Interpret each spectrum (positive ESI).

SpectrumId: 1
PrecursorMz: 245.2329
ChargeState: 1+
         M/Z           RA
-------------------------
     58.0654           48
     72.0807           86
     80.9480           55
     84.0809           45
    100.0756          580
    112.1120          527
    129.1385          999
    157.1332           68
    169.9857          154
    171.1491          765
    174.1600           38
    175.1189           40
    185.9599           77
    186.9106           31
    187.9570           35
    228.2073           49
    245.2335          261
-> Neutral formula C12H28N4O ([M+H]+); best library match N1-acetylspermine, SMILES CC(O)=NCCCNCCCCNCCCN. Compound class: Organic acids and derivatives / Carboxylic acids and derivatives. Eluted at 36 s.
Peak formulas, by exact mass: m/z 58.0654 C3H8N+; m/z 72.0807 C4H10N+; m/z 84.0809 C5H10N+; m/z 100.0756 C5H10NO+; m/z 112.1120 C7H14N+; m/z 129.1385 C7H17N2+; m/z 171.1491 C9H19N2O+; m/z 245.2335 precursor

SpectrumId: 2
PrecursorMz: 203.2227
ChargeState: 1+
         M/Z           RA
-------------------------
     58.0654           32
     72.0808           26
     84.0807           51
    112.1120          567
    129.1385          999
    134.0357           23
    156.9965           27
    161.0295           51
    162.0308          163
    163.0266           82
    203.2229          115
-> Level 2: Spermine | C10H26N4 | [M+H]+ | NCCCNCCCCNCCCN. Class: Organic nitrogen compounds > Organonitrogen compounds. Eluted at 35 s.
Peak formulas, by exact mass: m/z 58.0654 C3H8N+; m/z 72.0808 C4H10N+; m/z 84.0807 C5H10N+; m/z 129.1385 C7H17N2+; m/z 203.2229 precursor

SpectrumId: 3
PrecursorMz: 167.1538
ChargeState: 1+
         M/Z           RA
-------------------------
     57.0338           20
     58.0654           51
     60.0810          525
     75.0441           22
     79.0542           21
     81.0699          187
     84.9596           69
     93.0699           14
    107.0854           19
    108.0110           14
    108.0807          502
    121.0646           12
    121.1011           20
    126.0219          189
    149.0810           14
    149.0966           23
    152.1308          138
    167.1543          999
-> Composition C10H19N2+; not identified further. Confidence 0.97. Eluted at 38 s.
Peak formulas, by exact mass: m/z 58.0654 C3H8N+; m/z 60.0810 C3H10N+; m/z 81.0699 C6H9+; m/z 108.0807 C7H10N+; m/z 167.1543 precursor

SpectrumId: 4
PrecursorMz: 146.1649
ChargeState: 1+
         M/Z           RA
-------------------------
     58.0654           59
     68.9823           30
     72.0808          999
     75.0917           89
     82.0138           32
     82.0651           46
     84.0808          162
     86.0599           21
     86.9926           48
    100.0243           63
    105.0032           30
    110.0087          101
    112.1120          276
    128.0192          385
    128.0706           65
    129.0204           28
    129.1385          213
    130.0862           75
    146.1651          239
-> Best structure, with high confidence: spermidine, NCCCCNCCCN (C7H19N3, [M+H]+). Likely class: Organonitrogen compounds. Confidence 0.90. Eluted at 35 s.
Chance of each structure for C7H19N3 [M+H]+: spermidine, NCCCCNCCCN, p=90%; other, p=10%
Peak formulas, by exact mass: m/z 58.0654 C3H8N+; m/z 72.0808 C4H10N+; m/z 75.0917 C3H11N2+; m/z 129.1385 C7H17N2+; m/z 146.1651 precursor

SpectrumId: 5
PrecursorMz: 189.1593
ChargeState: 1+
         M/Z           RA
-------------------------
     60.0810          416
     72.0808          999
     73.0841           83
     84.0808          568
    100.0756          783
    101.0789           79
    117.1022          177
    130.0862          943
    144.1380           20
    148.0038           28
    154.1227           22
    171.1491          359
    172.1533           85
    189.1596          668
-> Composition C9H21N2O2+; not identified further. Confidence 1.00. Eluted at 36 s.
Peak formulas, by exact mass: m/z 60.0810 C3H10N+; m/z 72.0808 C4H10N+; m/z 84.0808 C5H10N+; m/z 100.0756 C5H10NO+; m/z 117.1022 C5H13N2O+; m/z 130.0862 C6H12NO2+; m/z 171.1491 C9H19N2O+; m/z 189.1596 precursor

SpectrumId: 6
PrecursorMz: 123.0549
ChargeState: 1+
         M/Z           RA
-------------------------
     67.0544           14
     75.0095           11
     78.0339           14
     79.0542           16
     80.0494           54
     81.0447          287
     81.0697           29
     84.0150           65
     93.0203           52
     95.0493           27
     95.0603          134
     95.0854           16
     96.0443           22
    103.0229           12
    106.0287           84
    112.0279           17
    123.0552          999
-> Composition C6H7N2O+; not identified further. Confidence 1.00. Eluted at 43 s.
Peak formulas, by exact mass: m/z 67.0544 C5H7+; m/z 78.0339 C5H4N+; m/z 80.0494 C5H6N+; m/z 81.0447 C4H5N2+; m/z 93.0203 C5H3NO+•; m/z 95.0603 C5H7N2+; m/z 96.0443 C5H6NO+; m/z 106.0287 C6H4NO+; m/z 123.0552 precursor

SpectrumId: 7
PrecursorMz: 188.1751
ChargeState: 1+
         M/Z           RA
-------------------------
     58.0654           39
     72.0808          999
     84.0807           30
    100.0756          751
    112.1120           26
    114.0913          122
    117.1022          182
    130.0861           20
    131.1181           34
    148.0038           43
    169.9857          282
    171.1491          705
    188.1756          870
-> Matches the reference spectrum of N1-Acetylspermidine. Formula C9H21N3O, ion [M+H]+, structure CC(=O)NCCCNCCCCN. Class: Organic acids and derivatives > Carboximidic acids and derivatives. Eluted at 38 s.
Peak formulas, by exact mass: m/z 58.0654 C3H8N+; m/z 72.0808 C4H10N+; m/z 84.0807 C5H10N+; m/z 100.0756 C5H10NO+; m/z 112.1120 C7H14N+; m/z 114.0913 C6H12NO+; m/z 117.1022 C5H13N2O+; m/z 131.1181 C6H15N2O+; m/z 171.1491 C9H19N2O+; m/z 188.1756 precursor

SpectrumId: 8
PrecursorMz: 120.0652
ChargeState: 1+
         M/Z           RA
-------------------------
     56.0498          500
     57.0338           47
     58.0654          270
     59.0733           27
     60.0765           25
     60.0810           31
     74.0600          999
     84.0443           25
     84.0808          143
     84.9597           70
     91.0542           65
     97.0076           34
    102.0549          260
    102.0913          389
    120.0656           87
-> Likely formula C4H9NO3 ([M+H]+, ion C4H10NO3+). Likely class: Carboxylic acids and derivatives. Confidence 0.95. Eluted at 39 s.
Chance of each structure for C4H9NO3 [M+H]+: threonine, CC(O)C(N)C(=O)O, p=15%; other, p=85%
Peak formulas, by exact mass: m/z 56.0498 C3H6N+; m/z 57.0338 C3H5O+; m/z 58.0654 C3H8N+; m/z 74.0600 C3H8NO+; m/z 102.0549 C4H8NO2+; m/z 120.0656 precursor

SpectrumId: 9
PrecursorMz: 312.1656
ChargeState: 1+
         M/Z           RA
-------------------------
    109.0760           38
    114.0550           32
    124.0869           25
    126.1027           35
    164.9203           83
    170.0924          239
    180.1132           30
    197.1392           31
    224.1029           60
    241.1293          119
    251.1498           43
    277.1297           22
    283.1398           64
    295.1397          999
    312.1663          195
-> Likely formula C13H21N5O4 ([M+H]+, ion C13H22N5O4+). Likely class: Peptidomimetics. Confidence 0.99. Eluted at 40 s.
Chance of each structure for C13H21N5O4 [M+H]+: Cn1cncc1CC(NC(=O)CCNC(=O)CCN)C(=O)O (in silico), p=21%; other, p=79%
Peak formulas, by exact mass: m/z 170.0924 C7H12N3O2+; m/z 224.1029 C10H14N3O3+; m/z 241.1293 C10H17N4O3+; m/z 251.1498 C12H19N4O2+; m/z 283.1398 C12H19N4O4+; m/z 295.1397 C13H19N4O4+; m/z 312.1663 precursor

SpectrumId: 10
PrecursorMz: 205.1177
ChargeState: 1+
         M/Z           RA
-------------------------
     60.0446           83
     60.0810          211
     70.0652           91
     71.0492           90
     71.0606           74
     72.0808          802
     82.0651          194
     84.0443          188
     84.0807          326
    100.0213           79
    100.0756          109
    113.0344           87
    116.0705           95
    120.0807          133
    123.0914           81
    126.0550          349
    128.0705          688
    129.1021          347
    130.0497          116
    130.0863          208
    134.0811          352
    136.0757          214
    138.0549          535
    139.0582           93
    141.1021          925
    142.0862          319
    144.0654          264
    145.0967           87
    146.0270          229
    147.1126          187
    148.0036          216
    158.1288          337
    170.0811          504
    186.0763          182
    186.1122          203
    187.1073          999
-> Likely formula C8H16N2O4 ([M+H]+, ion C8H17N2O4+). Likely class: Carboxylic acids and derivatives. Confidence 0.82. Eluted at 43 s.
Peak formulas, by exact mass: m/z 60.0446 C2H6NO+; m/z 60.0810 C3H10N+; m/z 70.0652 C4H8N+; m/z 71.0492 C4H7O+; m/z 71.0606 C3H7N2+; m/z 72.0808 C4H10N+; m/z 82.0651 C5H8N+; m/z 84.0443 C4H6NO+; m/z 84.0807 C5H10N+; m/z 100.0756 C5H10NO+; m/z 116.0705 C5H10NO2+; m/z 123.0914 C7H11N2+; m/z 126.0550 C6H8NO2+; m/z 128.0705 C6H10NO2+; m/z 129.1021 C6H13N2O+; m/z 130.0497 C5H8NO3+; m/z 130.0863 C6H12NO2+; m/z 134.0811 C5H12NO3+; m/z 138.0549 C7H8NO2+; m/z 141.1021 C7H13N2O+; m/z 142.0862 C7H12NO2+; m/z 144.0654 C6H10NO3+; m/z 145.0967 C6H13N2O2+; m/z 147.1126 C6H15N2O2+; m/z 170.0811 C8H12NO3+; m/z 187.1073 C8H15N2O3+

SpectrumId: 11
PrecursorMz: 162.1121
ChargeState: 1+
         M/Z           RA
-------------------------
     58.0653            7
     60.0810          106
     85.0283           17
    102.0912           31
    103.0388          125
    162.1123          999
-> Composition C7H16NO3+; not identified further. Confidence 1.00. Eluted at 39 s.
Peak formulas, by exact mass: m/z 58.0653 C3H8N+; m/z 60.0810 C3H10N+; m/z 85.0283 C4H5O2+; m/z 102.0912 C5H12NO+; m/z 103.0388 C4H7O3+; m/z 162.1123 precursor

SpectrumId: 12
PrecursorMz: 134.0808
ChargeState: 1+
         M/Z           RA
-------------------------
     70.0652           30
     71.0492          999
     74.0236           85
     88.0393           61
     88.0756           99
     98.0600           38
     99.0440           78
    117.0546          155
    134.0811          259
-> Composition C5H12NO3+; not identified further. Likely class: Carboxylic acids and derivatives. Confidence 1.00. Eluted at 38 s.
Peak formulas, by exact mass: m/z 71.0492 C4H7O+; m/z 74.0236 C2H4NO2+; m/z 88.0393 C3H6NO2+; m/z 88.0756 C4H10NO+; m/z 99.0440 C5H7O2+; m/z 117.0546 C5H9O3+; m/z 134.0811 precursor

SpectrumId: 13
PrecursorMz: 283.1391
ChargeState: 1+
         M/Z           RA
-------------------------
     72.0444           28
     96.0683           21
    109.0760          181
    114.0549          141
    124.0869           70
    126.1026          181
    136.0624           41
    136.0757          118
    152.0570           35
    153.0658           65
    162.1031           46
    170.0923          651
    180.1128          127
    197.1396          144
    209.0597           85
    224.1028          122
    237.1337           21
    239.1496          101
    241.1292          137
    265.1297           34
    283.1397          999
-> Likely formula C12H18N4O4 ([M+H]+, ion C12H19N4O4+). Likely class: Peptidomimetics. Confidence 0.96. Eluted at 43 s.
Chance of each structure for C12H18N4O4 [M+H]+: CC(=O)NCCC(=O)NC(Cc1cncn1C)C(=O)O (in silico), p=23%; other, p=77%
Peak formulas, by exact mass: m/z 72.0444 C3H6NO+; m/z 109.0760 C6H9N2+; m/z 114.0549 C5H8NO2+; m/z 124.0869 C6H10N3+; m/z 126.1026 C6H12N3+; m/z 136.0757 C8H10NO+; m/z 153.0658 C7H9N2O2+; m/z 162.1031 C9H12N3+; m/z 170.0923 C7H12N3O2+; m/z 180.1128 C9H14N3O+; m/z 197.1396 C9H17N4O+; m/z 224.1028 C10H14N3O3+; m/z 239.1496 C11H19N4O2+; m/z 241.1292 C10H17N4O3+; m/z 265.1297 C12H17N4O3+; m/z 283.1397 precursor

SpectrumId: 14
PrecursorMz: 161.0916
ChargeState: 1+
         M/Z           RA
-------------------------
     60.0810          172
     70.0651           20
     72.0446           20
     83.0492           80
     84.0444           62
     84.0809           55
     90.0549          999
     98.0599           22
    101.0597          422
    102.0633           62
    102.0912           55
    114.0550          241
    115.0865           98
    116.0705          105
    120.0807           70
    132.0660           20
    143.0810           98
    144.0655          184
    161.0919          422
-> Likely formula C6H12N2O3 ([M+H]+, ion C6H13N2O3+). Likely class: Carboxylic acids and derivatives. Confidence 0.96. Eluted at 42 s.
Chance of each structure for C6H12N2O3 [M+H]+: alanyl-L-alanine, CC(N)C(=O)NC(C)C(=O)O, p=21%; beta-Ala-Ala, CC(NC(=O)CCN)C(=O)O, p=14%; other, p=65%
Peak formulas, by exact mass: m/z 60.0810 C3H10N+; m/z 83.0492 C5H7O+; m/z 84.0444 C4H6NO+; m/z 84.0809 C5H10N+; m/z 90.0549 C3H8NO2+; m/z 101.0597 C5H9O2+; m/z 102.0912 C5H12NO+; m/z 114.0550 C5H8NO2+; m/z 115.0865 C5H11N2O+; m/z 116.0705 C5H10NO2+; m/z 143.0810 C6H11N2O2+; m/z 144.0655 C6H10NO3+; m/z 161.0919 precursor

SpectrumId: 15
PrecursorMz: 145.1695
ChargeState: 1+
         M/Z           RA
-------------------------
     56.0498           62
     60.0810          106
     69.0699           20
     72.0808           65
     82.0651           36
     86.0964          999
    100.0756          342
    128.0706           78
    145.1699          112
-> Composition C8H21N2+; not identified further. Likely class: Organonitrogen compounds. Confidence 1.00. Eluted at 37 s.
Chance of each structure for C8H21N2 [M]+: C[N+](C)(C)CCCCCN, p=39%; other, p=61%
Peak formulas, by exact mass: m/z 56.0498 C3H6N+; m/z 60.0810 C3H10N+; m/z 72.0808 C4H10N+; m/z 86.0964 C5H12N+; m/z 145.1699 precursor

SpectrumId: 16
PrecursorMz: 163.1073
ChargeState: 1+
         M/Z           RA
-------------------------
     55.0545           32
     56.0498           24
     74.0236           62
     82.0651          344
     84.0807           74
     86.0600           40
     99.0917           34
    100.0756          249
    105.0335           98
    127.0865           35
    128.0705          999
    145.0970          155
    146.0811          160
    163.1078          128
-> C6H14N2O3, seen as [M+H]+. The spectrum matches 5-hydroxylysine, NCC(O)CCC(N)C(=O)O (MSI level 2). Class: Organic acids and derivatives > Carboxylic acids and derivatives. Eluted at 37 s.
Peak formulas, by exact mass: m/z 55.0545 C4H7+; m/z 56.0498 C3H6N+; m/z 74.0236 C2H4NO2+; m/z 82.0651 C5H8N+; m/z 84.0807 C5H10N+; m/z 99.0917 C5H11N2+; m/z 100.0756 C5H10NO+; m/z 127.0865 C6H11N2O+; m/z 128.0705 C6H10NO2+; m/z 145.0970 C6H13N2O2+; m/z 146.0811 C6H12NO3+; m/z 163.1078 precursor

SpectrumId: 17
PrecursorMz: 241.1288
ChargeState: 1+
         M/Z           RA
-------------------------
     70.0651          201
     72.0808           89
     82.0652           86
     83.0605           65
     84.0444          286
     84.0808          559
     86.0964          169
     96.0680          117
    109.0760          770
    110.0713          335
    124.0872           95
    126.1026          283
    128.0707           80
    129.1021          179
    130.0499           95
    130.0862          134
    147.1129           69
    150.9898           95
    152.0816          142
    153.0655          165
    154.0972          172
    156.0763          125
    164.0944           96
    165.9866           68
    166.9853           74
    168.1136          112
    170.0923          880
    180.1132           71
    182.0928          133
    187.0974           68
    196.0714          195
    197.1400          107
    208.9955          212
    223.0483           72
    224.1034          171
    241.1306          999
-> Composition C10H17N4O3+; not identified further. Confidence 1.00. Eluted at 41 s.
Peak formulas, by exact mass: m/z 70.0651 C4H8N+; m/z 72.0808 C4H10N+; m/z 82.0652 C5H8N+; m/z 83.0605 C4H7N2+; m/z 84.0444 C4H6NO+; m/z 84.0808 C5H10N+; m/z 86.0964 C5H12N+; m/z 109.0760 C6H9N2+; m/z 110.0713 C5H8N3+; m/z 124.0872 C6H10N3+; m/z 126.1026 C6H12N3+; m/z 128.0707 C6H10NO2+; m/z 129.1021 C6H13N2O+; m/z 130.0499 C5H8NO3+; m/z 130.0862 C6H12NO2+; m/z 147.1129 C6H15N2O2+; m/z 152.0816 C7H10N3O+; m/z 153.0655 C7H9N2O2+; m/z 154.0972 C7H12N3O+; m/z 156.0763 C6H10N3O2+; m/z 164.0944 C9H12N2O+•; m/z 168.1136 C8H14N3O+; m/z 170.0923 C7H12N3O2+; m/z 180.1132 C9H14N3O+; m/z 182.0928 C8H12N3O2+; m/z 187.0974 C10H11N4+; m/z 196.0714 C8H10N3O3+; m/z 197.1400 C9H17N4O+; m/z 224.1034 C10H14N3O3+; m/z 241.1306 precursor

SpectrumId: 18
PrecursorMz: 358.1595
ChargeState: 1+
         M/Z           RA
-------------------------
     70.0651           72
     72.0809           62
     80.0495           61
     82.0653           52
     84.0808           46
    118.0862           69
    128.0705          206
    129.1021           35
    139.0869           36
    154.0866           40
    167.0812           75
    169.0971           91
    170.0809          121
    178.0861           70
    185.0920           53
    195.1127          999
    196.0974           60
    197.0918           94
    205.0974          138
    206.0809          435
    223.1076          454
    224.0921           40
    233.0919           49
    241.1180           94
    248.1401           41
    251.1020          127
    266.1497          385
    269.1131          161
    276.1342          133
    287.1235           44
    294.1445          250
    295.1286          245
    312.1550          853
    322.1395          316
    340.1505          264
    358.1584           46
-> Composition C15H24N3O7+; not identified further. Confidence 0.97. Eluted at 45 s.
Peak formulas, by exact mass: m/z 70.0651 C4H8N+; m/z 72.0809 C4H10N+; m/z 80.0495 C5H6N+; m/z 82.0653 C5H8N+; m/z 84.0808 C5H10N+; m/z 118.0862 C5H12NO2+; m/z 128.0705 C6H10NO2+; m/z 154.0866 C8H12NO2+; m/z 167.0812 C8H11N2O2+; m/z 169.0971 C8H13N2O2+; m/z 170.0809 C8H12NO3+; m/z 178.0861 C10H12NO2+; m/z 185.0920 C8H13N2O3+; m/z 195.1127 C10H15N2O2+; m/z 196.0974 C10H14NO3+; m/z 197.0918 C9H13N2O3+; m/z 205.0974 C11H13N2O2+; m/z 206.0809 C11H12NO3+; m/z 223.1076 C11H15N2O3+; m/z 233.0919 C12H13N2O3+; m/z 241.1180 C11H17N2O4+; m/z 248.1401 C13H18N3O2+; m/z 251.1020 C12H15N2O4+; m/z 266.1497 C13H20N3O3+; m/z 269.1131 C12H17N2O5+; m/z 276.1342 C14H18N3O3+; m/z 287.1235 C12H19N2O6+; m/z 294.1445 C14H20N3O4+; m/z 295.1286 C14H19N2O5+; m/z 312.1550 C14H22N3O5+; m/z 322.1395 C15H20N3O5+; m/z 340.1505 C15H22N3O6+; m/z 358.1584 precursor

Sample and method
Organism: Canis lupus
MS platform: Q Exactive
Sample: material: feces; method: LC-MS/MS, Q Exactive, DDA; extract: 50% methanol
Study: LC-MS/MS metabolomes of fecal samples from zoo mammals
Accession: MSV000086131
